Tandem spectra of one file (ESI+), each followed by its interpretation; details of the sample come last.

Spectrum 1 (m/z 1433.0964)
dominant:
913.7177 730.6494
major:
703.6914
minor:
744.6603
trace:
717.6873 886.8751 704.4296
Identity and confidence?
Unassigned. Elutes at 50.2 min.

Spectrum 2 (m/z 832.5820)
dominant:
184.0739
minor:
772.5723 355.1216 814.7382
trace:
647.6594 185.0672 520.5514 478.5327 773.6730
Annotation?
Fragments are those of a phosphatidylcholine. Mass fits PC 40:7, C48H82NO8P, as [M+H]+. Elutes at 50.5 min.

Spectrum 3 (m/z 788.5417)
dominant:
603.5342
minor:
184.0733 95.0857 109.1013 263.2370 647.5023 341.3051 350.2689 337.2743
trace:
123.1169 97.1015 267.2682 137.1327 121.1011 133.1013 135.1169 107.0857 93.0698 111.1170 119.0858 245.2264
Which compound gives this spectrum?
phosphatidylserine; PS 36:2; C42H78NO10P; [M+H]+. Only the total of carbons and double bonds is known. Elutes at 50.5 min.

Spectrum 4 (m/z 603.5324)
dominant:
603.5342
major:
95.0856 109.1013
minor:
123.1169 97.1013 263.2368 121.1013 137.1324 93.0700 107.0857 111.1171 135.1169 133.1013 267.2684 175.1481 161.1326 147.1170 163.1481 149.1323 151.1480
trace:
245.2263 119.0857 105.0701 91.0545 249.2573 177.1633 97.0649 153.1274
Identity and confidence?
Ion C39H71O4+, likely [M+H-H2O]+ of C39H72O5; structure open. (p = 0.92). Elutes at 50.6 min.

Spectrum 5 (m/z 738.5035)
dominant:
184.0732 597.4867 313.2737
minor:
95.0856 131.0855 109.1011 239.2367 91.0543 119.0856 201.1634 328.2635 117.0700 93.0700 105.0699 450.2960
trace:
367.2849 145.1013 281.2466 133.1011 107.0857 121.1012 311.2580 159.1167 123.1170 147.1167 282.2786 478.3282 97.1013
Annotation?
Composition C41H73NO8P+; not identified further. (p = 1.00). Elutes at 50.6 min.

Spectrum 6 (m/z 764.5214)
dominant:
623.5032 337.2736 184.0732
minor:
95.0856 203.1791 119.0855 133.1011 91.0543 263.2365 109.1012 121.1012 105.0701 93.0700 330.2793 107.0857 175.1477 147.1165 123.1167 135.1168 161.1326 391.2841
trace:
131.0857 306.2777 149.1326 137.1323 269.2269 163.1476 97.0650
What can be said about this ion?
Composition C43H75NO8P+; not identified further. (p = 1.00). Elutes at 50.8 min.

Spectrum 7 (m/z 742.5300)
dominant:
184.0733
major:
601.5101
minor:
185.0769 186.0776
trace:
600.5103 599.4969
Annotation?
Composition C41H77NO8P+; not identified further. Class: Glycerophospholipids. (p = 0.99). Elutes at 51.1 min.

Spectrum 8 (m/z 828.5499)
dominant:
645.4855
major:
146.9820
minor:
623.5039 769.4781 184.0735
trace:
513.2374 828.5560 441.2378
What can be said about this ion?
Ion C46H80NNaO8P+, likely [M+Na]+ of C46H80NO8P; structure open. (p = 0.98). Elutes at 51.3 min.

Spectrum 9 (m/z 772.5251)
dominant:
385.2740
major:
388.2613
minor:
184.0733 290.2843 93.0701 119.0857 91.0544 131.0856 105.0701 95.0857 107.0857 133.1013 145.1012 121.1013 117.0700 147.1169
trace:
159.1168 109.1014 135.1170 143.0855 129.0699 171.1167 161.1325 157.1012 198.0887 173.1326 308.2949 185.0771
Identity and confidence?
Ion C45H75NO7P+, likely [M+H]+ of C45H74NO7P; structure open. Class: Glycerophospholipids. (p = 0.95). Elutes at 52.0 min.

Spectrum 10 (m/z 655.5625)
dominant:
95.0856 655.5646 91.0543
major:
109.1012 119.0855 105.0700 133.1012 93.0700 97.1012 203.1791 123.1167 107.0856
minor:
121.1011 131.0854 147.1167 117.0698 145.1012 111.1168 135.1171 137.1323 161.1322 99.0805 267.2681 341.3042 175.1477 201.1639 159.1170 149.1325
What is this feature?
Ion C43H75O4+, likely [M+H-H2O]+ of C43H76O5; structure open. (p = 0.97). Elutes at 52.0 min.

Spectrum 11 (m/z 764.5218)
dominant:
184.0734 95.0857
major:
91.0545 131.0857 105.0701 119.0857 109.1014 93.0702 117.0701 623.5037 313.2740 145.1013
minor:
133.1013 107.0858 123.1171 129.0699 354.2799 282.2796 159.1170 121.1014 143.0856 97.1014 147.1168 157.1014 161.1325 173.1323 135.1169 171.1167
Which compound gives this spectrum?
Composition C43H75NO8P+; not identified further. (p = 0.97). Elutes at 52.2 min.

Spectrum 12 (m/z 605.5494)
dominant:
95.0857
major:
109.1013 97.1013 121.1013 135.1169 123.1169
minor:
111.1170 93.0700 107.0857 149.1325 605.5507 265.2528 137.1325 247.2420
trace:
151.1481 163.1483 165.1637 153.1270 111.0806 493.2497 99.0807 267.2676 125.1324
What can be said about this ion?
Ion C39H73O4+, likely [M+H-H2O]+ of C39H74O5; structure open. (p = 0.95). Elutes at 52.6 min.

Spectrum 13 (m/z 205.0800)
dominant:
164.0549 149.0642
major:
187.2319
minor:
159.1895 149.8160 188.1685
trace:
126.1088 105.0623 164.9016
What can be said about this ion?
Unassigned. Elutes at 52.7 min.

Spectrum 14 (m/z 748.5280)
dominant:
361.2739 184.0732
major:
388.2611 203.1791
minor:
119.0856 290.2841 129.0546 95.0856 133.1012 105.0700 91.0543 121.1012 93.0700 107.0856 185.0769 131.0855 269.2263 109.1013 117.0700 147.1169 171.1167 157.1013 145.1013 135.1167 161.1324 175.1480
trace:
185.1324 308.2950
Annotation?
Composition C43H75NO7P+; not identified further. (p = 1.00). Elutes at 52.9 min.

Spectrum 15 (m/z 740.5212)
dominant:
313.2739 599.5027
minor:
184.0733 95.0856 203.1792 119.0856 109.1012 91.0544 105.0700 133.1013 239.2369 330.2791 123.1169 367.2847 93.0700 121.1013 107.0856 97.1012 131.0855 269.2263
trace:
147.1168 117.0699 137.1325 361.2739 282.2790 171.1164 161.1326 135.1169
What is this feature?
Composition C41H75NO8P+; not identified further. Class: Glycerophospholipids. (p = 1.00). Elutes at 52.9 min.

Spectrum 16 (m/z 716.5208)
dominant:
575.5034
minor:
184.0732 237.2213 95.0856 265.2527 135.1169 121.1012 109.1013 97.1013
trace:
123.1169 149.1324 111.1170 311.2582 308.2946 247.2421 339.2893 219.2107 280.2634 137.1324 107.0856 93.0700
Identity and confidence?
Composition C39H75NO8P+; not identified further. (p = 1.00). Elutes at 53.0 min.

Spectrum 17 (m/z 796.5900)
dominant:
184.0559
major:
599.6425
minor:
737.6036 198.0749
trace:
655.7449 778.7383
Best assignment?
No annotation. Elutes at 53.1 min.

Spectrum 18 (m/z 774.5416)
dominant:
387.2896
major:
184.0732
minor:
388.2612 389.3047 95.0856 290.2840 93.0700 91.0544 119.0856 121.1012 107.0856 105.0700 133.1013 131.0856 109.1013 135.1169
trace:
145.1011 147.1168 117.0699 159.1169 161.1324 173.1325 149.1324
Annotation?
Composition C45H77NO7P+; not identified further. Class: Glycerophospholipids. (p = 1.00). Elutes at 53.3 min.

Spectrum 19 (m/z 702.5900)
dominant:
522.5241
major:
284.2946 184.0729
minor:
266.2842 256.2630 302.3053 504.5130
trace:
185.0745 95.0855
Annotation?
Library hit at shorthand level: HexCer 34:0;O2 | C40H79NO8 | [M+H]+. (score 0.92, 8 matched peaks). Elutes at 53.4 min.

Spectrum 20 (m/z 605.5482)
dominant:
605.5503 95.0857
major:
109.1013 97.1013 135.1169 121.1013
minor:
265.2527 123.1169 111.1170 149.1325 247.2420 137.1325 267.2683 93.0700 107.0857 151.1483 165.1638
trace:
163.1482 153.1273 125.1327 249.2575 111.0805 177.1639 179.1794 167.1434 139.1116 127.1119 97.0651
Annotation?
Ion C39H73O4+, likely [M+H-H2O]+ of C39H74O5; structure open. (p = 0.95). Elutes at 53.6 min.

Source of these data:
Sample origin: Mus musculus; MERS coronavirus
MS platform: LTQ Orbitrap Velos
Sample metadata: material: lung; treatment: icMERS-CoV MA1 infection, 5x10^6 pfu; strain: C57BL/6J-hDPP4; time: day 7; method: lipidomics LC-MS/MS positive mode, LTQ Orbitrap Velos, HSS T3; dose: 5x10^6 pfu
Data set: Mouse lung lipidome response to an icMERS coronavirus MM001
